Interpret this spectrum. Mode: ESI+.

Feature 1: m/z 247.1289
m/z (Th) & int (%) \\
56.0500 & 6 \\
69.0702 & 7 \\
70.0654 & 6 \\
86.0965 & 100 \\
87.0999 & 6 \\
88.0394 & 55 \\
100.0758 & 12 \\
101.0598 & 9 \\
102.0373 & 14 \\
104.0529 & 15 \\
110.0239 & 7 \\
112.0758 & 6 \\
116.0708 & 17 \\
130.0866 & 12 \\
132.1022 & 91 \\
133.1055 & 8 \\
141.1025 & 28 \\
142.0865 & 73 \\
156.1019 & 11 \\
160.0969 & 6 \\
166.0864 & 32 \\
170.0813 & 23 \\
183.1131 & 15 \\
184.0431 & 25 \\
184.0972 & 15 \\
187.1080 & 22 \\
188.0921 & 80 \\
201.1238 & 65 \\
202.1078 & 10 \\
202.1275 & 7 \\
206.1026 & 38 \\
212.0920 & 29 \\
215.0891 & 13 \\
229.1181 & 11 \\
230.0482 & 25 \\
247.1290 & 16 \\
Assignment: Composition C10H19N2O5+; not identified further. Likely class: Carboxylic acids and derivatives. RT = 0.7 min.
Annotated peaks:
  247.1290: C10H19N2O5+ precursor
  229.1181: C10H17N2O4+
  212.0920: C10H14NO4+
  206.1026: C8H16NO5+
  202.1078: C9H16NO4+
  201.1238: C9H17N2O3+
  188.0921: C8H14NO4+
  187.1080: C8H15N2O3+
  184.0972: C9H14NO3+
  183.1131: C9H15N2O2+
  170.0813: C8H12NO3+
  166.0864: C9H12NO2+
  160.0969: C7H14NO3+
  156.1019: C8H14NO2+
  142.0865: C7H12NO2+
  141.1025: C7H13N2O+
  132.1022: C6H14NO2+
  130.0866: C6H12NO2+
  116.0708: C5H10NO2+
  112.0758: C6H10NO+
  110.0239: C5H4NO2+
  101.0598: C5H9O2+
  100.0758: C5H10NO+
  88.0394: C3H6NO2+
  86.0965: C5H12N+
  70.0654: C4H8N+
  69.0702: C5H9+
  56.0500: C3H6N+

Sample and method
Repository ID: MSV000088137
